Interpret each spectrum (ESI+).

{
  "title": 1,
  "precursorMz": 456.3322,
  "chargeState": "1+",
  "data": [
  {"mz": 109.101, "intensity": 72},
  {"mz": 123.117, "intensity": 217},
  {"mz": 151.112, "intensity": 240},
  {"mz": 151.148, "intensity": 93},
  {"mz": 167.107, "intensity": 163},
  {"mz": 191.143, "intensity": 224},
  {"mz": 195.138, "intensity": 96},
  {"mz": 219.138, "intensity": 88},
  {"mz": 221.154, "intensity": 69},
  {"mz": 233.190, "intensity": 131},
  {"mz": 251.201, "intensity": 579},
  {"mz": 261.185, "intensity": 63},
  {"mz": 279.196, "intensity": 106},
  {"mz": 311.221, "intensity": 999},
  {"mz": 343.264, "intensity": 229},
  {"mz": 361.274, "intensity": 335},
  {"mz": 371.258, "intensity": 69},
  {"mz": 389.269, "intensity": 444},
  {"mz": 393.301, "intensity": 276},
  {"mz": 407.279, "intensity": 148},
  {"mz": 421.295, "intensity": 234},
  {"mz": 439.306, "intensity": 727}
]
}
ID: C25H46NO6+; most likely C25H42O6 as [M+NH4]+. No structure assigned. RT 634 s.

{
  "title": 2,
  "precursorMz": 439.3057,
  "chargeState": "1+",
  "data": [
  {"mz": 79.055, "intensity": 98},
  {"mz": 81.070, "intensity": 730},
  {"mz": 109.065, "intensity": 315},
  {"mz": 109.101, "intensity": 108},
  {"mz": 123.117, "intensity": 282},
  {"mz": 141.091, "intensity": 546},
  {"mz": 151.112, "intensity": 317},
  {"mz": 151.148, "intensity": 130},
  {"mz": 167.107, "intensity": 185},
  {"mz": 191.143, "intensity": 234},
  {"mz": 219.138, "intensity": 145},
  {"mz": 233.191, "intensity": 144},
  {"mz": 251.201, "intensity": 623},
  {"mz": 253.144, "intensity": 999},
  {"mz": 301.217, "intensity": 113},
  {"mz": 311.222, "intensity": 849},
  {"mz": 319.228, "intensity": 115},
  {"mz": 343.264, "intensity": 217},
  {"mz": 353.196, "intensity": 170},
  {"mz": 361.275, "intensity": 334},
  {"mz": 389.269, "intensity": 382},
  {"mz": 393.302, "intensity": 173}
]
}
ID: Ion formula C25H43O6+; adduct and structure open. May be an in-source fragment of scan 1. RT 635 s.

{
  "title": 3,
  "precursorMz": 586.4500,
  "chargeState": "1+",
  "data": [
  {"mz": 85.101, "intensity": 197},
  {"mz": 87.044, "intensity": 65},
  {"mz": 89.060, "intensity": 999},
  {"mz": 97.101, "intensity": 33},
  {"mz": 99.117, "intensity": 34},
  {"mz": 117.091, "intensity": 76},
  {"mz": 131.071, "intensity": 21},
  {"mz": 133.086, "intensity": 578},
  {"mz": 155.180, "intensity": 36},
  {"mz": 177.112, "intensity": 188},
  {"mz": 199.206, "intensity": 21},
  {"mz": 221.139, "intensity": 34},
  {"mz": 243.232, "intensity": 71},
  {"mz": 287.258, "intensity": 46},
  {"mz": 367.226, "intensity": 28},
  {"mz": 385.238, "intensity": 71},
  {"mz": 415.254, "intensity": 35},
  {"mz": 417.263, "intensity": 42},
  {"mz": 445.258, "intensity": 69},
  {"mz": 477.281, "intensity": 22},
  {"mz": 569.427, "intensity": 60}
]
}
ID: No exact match. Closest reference: Polidocanol, CCCCCCCCCCCCOCCOCCOCCOCCOCCOCCOCCOCCOCCO ([M+NH4]+ 600.4681), shifted by -14.0157 (-CH2). That gives C29H60O10 ([M+NH4]+). Probably one CH2 fewer (demethylated form or lower homolog); the site is not known. The formula is firmer than the structure. RT 635 s.

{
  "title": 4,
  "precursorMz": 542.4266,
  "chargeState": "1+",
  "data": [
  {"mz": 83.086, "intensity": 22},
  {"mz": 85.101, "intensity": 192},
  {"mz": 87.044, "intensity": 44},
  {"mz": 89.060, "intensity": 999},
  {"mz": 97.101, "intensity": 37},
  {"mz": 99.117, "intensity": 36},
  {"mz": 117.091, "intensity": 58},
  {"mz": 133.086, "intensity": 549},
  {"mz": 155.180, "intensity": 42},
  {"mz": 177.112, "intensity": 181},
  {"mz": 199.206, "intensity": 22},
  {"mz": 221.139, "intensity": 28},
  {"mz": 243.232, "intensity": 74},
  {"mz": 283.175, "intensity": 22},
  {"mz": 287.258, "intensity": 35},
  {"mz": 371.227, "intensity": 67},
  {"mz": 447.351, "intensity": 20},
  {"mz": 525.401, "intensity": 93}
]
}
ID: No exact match. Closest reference: Polidocanol, CCCCCCCCCCCCOCCOCCOCCOCCOCCOCCOCCOCCOCCO ([M+NH4]+ 600.4681), shifted by -58.0419 (-C3H6O). Likely C27H56O9, observed as [M+NH4]+. The formula is firmer than the structure. RT 636 s.

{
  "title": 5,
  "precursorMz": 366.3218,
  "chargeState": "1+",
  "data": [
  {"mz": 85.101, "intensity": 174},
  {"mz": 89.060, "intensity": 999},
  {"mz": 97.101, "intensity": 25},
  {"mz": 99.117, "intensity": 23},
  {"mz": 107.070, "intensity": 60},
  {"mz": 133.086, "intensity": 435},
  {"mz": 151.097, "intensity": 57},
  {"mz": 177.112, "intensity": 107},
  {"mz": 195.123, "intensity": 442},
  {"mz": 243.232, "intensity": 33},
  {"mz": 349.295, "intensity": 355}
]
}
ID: C19H44NO5+; most likely C19H40O5 as [M+NH4]+. No structure assigned. Likely class: Organooxygen compounds. RT 640 s.
Possible structures for C19H40O5 [M+NH4]+ (probability): 0.49 2-[2-[2-(2-undecoxyethoxy)ethoxy]ethoxy]ethanol, CCCCCCCCCCCOCCOCCOCCOCCO; 0.51 not listed

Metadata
Source given for the study: environmental samples
Instrument: Q Exactive
Preparation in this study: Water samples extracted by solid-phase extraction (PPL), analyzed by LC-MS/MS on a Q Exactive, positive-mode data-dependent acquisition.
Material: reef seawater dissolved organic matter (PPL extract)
Setting: coral reef, Moorea
Extract: solid-phase extraction (PPL)
Study: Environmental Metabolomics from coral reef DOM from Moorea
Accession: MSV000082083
